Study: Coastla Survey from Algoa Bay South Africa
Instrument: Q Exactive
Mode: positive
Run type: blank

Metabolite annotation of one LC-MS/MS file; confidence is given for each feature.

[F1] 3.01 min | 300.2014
**small, up to 15%** 107.0706, 195.1227, 239.1487
**medium, 15 to 50%** 177.1121, 283.1750
**large, over 50%** 89.0602 [C4H9O2+ (piece *CCOCCO)], 133.0860 [C6H13O3+ (piece *CCOCCOCCO)]
[M+NH4]+ of C12H26O7: Hexaethylene glycol, OCCOCCOCCOCCOCCOCCO. Class: Organooxygen compounds. (p = 0.95).
Structure candidates for C12H26O7 [M+NH4]+, most likely first: Hexaethylene glycol, OCCOCCOCCOCCOCCOCCO, p=0.95; something else, p=0.05

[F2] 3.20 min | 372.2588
**small, up to 15%** 87.0446, 221.1382, 239.1490 [C10H23O6+], 283.1749, 372.2592 [C16H38NO8+ (precursor)]
**medium, 15 to 50%** 177.1122 [C8H17O4+]
**large, over 50%** 89.0602 [C4H9O2+], 133.0860 [C6H13O3+], 327.2012
C16H38NO8+; most likely C16H34O8 as [M+NH4]+. No structure assigned. Class: Organooxygen compounds. (p = 0.96).
Structure candidates for C16H34O8 [M+NH4]+, most likely first: CCOCCOCCOCCOCCOCCOCCOCCO, p=0.20; something else, p=0.80

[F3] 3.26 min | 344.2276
**small, up to 15%** 87.0446, 221.1382, 239.1486, 283.1751
**medium, 15 to 50%** 177.1121 [C8H17O4+ (piece *CCOCCOCCOCCO)], 327.2011
**large, over 50%** 89.0602 [C4H9O2+ (piece *CCOCCO)], 133.0860 [C6H13O3+ (piece *CCOCCOCCO)]
[M+NH4]+ of C14H30O8: heptaethylene glycol, OCCOCCOCCOCCOCCOCCOCCO. Class: Organooxygen compounds. (p = 0.96).
Structure candidates for C14H30O8 [M+NH4]+, most likely first: heptaethylene glycol, OCCOCCOCCOCCOCCOCCOCCO, p=0.96; something else, p=0.04

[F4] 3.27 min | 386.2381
**small, up to 15%** 103.0759 [C5H11O2+], 107.0707, 119.0707, 121.0862, 131.0704 [C6H11O3+], 163.0965 [C7H15O4+], 175.0961 [C8H15O4+], 177.1119 [C8H17O4+], 191.0912 [C8H15O5+], 207.1226 [C9H19O5+], 209.1386, 219.1226, 221.1385 [C10H21O5+], 235.1171, 239.1496 [C10H23O6+], 279.1443, 295.1753 [C13H27O7+ loss of C3H9NO2], 313.1856, 323.1682, 386.2389 [C16H36NO9+ (precursor)]
**medium, 15 to 50%** 87.0447 [C4H7O2+], 147.0652 [C6H11O4+]
**large, over 50%** 89.0602 [C4H9O2+], 103.0394 [C4H7O3+], 133.0860 [C6H13O3+], 341.1806
C16H36NO9+; most likely C16H32O9 as [M+NH4]+. No structure assigned. (p = 0.97).
Structure candidates for C16H32O9 [M+NH4]+, most likely first: CCOC(=O)COCCOCCOCCOCCOCCOCCO, p=0.14; something else, p=0.86

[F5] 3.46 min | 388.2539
**small, up to 15%** 87.0446 [C4H7O2+], 221.1381, 283.1751, 327.2015
**medium, 15 to 50%** 177.1121 [C8H17O4+ (piece *CCOCCOCCOCCO)], 371.2274
**large, over 50%** 89.0602 [C4H9O2+ (piece *CCOCCO)], 133.0860 [C6H13O3+ (piece *CCOCCOCCO)]
[M+NH4]+ of C16H34O9: Octaethylene glycol, OCCOCCOCCOCCOCCOCCOCCOCCO. Class: Organooxygen compounds. (p = 0.91).
Structure candidates for C16H34O9 [M+NH4]+, most likely first: Octaethylene glycol, OCCOCCOCCOCCOCCOCCOCCOCCO, p=0.91; something else, p=0.09

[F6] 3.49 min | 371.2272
**small, up to 15%** 87.0446 [C4H7O2+], 177.1121 [C8H17O4+ (piece *CCOCCOCCOCCO)], 371.2282 [C16H35O9+ (precursor)]
**large, over 50%** 89.0602 [C4H9O2+ (piece *CCOCCO)], 133.0860 [C6H13O3+ (piece *CCOCCOCCO)]
[M+H]+ of C16H34O9: Octaethylene glycol, OCCOCCOCCOCCOCCOCCOCCOCCO. Class: Organooxygen compounds. (p = 0.92).
Structure candidates for C16H34O9 [M+H]+, most likely first: Octaethylene glycol, OCCOCCOCCOCCOCCOCCOCCOCCO, p=0.92; something else, p=0.08

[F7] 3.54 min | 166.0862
**small, up to 15%** 79.0548, 106.0655 [C7H8N+ loss of C2H4O2], 120.0811, 148.0752
**large, over 50%** 124.0759 [C7H10NO+ loss of C2H2O], 152.0706 [C8H10NO2+ loss of CH2], 166.0862 [C9H12NO2+ (precursor)]
Ion formula C9H12NO2+; adduct and structure open. Class: Pyridines and derivatives. (p = 1.00)

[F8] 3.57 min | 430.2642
**small, up to 15%** 80.9486, 90.9771, 103.0760, 107.0707, 121.0860, 131.0704 [C6H11O3+], 147.0652 [C6H11O4+], 163.0968 [C7H15O4+], 175.0967 [C8H15O4+], 191.0919 [C8H15O5+], 207.1227 [C9H19O5+], 219.1221, 221.1388, 226.9546, 235.1173, 253.1664, 279.1458, 283.1746, 315.0288, 339.2029 [C15H31O8+ loss of C3H9NO2], 367.1969 [C16H31O9+ loss of C2H9NO]
**medium, 15 to 50%** 87.0446 [C4H7O2+], 177.1120 [C8H17O4+], 385.2066, 430.2632 [C18H40NO10+ (precursor)]
**large, over 50%** 89.0602 [C4H9O2+], 103.0393 [C4H7O3+], 133.0860 [C6H13O3+]
C18H40NO10+; most likely C18H36O10 as [M+NH4]+. No structure assigned. (p = 0.94).
Structure candidates for C18H36O10 [M+NH4]+, most likely first: CCOC(=O)COCCOCCOCCOCCOCCOCCOCCO, p=0.35; COC(=O)CCOCCOCCOCCOCCOCCOCCOCCO, p=0.13; something else, p=0.52

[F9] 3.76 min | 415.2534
**small, up to 15%** 80.9483, 87.0446 [C4H7O2+], 90.9771, 177.1122 [C8H17O4+], 220.9344
**large, over 50%** 89.0603 [C4H9O2+], 133.0860 [C6H13O3+]
[M+H]+ of C18H38O10. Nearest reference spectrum Nonaethylene glycol, OCCOCCOCCOCCOCCOCCOCCOCCOCCO; the fit is partial, so an isomer is as likely. (Organic oxygen compounds > Organooxygen compounds)

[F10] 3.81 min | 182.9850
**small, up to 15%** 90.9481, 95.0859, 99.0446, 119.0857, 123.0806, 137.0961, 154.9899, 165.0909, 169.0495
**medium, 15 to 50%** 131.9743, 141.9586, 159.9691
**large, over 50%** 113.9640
No annotation.

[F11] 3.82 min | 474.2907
**small, up to 15%** 82.9455, 89.0097, 90.9766, 103.0756 [C5H11O2+], 121.0863 [C5H13O3+], 175.0964 [C8H15O4+], 191.0913 [C8H15O5+], 207.1233 [C9H19O5+], 213.9495, 221.1399, 235.1169, 250.9757, 380.8129, 383.2310, 474.2891 [C20H44NO11+ (precursor)]
**medium, 15 to 50%** 87.0445 [C4H7O2+], 131.0706 [C6H11O3+], 147.0649 [C6H11O4+], 177.1118 [C8H17O4+], 429.2328
**large, over 50%** 89.0602 [C4H9O2+], 103.0394 [C4H7O3+], 133.0861 [C6H13O3+]
C20H44NO11+; most likely C20H40O11 as [M+NH4]+. No structure assigned. (p = 0.97).
Structure candidates for C20H40O11 [M+NH4]+, most likely first: CCOC(=O)COCCOCCOCCOCCOCCOCCOCCOCCO (in silico), p=0.19; something else, p=0.81

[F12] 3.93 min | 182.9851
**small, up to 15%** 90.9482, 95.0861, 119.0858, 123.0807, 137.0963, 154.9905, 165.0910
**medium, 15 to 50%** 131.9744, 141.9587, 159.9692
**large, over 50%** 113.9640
No annotation.

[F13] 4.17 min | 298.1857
**small, up to 15%** 87.0446, 89.0602 [C4H9O2+], 107.0705 [C4H11O3+], 117.0912 [C6H13O2+], 161.0811 [C7H13O4+], 165.1128, 175.1333, 204.9342, 232.9285, 233.9319, 250.9389, 281.1604 [C12H25O7+ loss of NH3], 281.1962
**medium, 15 to 50%** 103.0758 [C5H11O2+], 147.1016 [C7H15O3+]
**large, over 50%** 117.0549 [C5H9O3+]
C12H28NO7+; most likely C12H24O7 as [M+NH4]+. No structure assigned. (p = 0.97)

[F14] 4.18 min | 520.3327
**small, up to 15%** 87.0446 [C4H7O2+], 131.0703 [C6H11O3+], 221.1383 [C10H21O5+ (piece *CCOCCOCCOCCOCCO)], 503.3059
**medium, 15 to 50%** 177.1121 [C8H17O4+ (piece *CCOCCOCCOCCO)]
**large, over 50%** 89.0602 [C4H9O2+ (piece *CCOCCO)], 133.0860 [C6H13O3+ (piece *CCOCCOCCO)]
Putatively undecaethylene glycol (C22H46O12, [M+NH4]+): OCCOCCOCCOCCOCCOCCOCCOCCOCCOCCOCCO No standard was run, so an isomer is possible. Compound class: Organooxygen compounds.

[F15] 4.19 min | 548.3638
**small, up to 15%** 87.0445 [C4H7O2+], 107.0709, 131.0707, 221.1386, 283.1758, 548.3618 [C24H54NO12+ (precursor)]
**medium, 15 to 50%** 177.1121 [C8H17O4+], 503.3084 [C22H47O12+ loss of C2H7N]
**large, over 50%** 89.0602 [C4H9O2+], 133.0860 [C6H13O3+]
C24H54NO12+; most likely C24H50O12 as [M+NH4]+. No structure assigned. Class: Organooxygen compounds. (p = 0.95).
Structure candidates for C24H50O12 [M+NH4]+, most likely first: CCOCCOCCOCCOCCOCCOCCOCCOCCOCCOCCOCCO (in silico), p=0.13; something else, p=0.87

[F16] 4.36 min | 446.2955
**small, up to 15%** 87.0447 [C4H7O2+], 131.0707, 177.1120 [C8H17O4+], 283.1751
**medium, 15 to 50%** 147.1016 [C7H15O3+], 429.2696 [C19H41O10+ loss of NH3]
**large, over 50%** 89.0602 [C4H9O2+], 103.0757 [C5H11O2+], 133.0860 [C6H13O3+]
C19H44NO10+; most likely C19H40O10 as [M+NH4]+. No structure assigned. Class: Organooxygen compounds. (p = 0.98).
Structure candidates for C19H40O10 [M+NH4]+, most likely first: nonaethylene glycol monomethyl ether, COCCOCCOCCOCCOCCOCCOCCOCCOCCO, p=0.50; something else, p=0.50

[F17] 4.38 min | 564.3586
**small, up to 15%** 87.0446 [C4H7O2+], 131.0704 [C6H11O3+], 175.0964 [C8H15O4+], 221.1383 [C10H21O5+ (piece *CCOCCOCCOCCOCCO)], 547.3326 [C24H51O13+ loss of NH3]
**medium, 15 to 50%** 177.1121 [C8H17O4+ (piece *CCOCCOCCOCCO)]
**large, over 50%** 89.0602 [C4H9O2+ (piece *CCOCCO)], 133.0860 [C6H13O3+ (piece *CCOCCOCCO)]
C24H50O13, seen as [M+NH4]+. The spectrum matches dodecaethylene glycol, OCCOCCOCCOCCOCCOCCOCCOCCOCCOCCOCCOCCO (MSI level 2). No standard was run, so an isomer is possible. Belongs to Organooxygen compounds.

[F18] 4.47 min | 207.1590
**small, up to 15%** 79.0548, 81.0705, 89.0603, 91.0549, 95.0501, 99.0809 [C6H11O+], 105.0701 [C8H9+], 107.0859, 109.0653 [C7H9O+ loss of C3H14O3], 117.0914 [C6H13O2+ loss of C4H10O2], 119.0857 [C9H11+ loss of CH12O4], 123.0807, 133.0653, 133.1012, 142.8357, 142.8441, 143.0853, 147.0804, 147.1171, 149.0964, 151.0750, 161.0603, 161.0961, 161.1326, 162.0916, 164.0707, 179.1054, 189.0553, 189.0910, 189.1275, 190.8739, 202.7901
**medium, 15 to 50%** 80.9485
**large, over 50%** 131.1067 [C7H15O2+ loss of C3H8O2]
C10H23O4+; most likely C10H22O4 as [M+H]+. No structure assigned. Class: Organooxygen compounds. (p = 0.96)
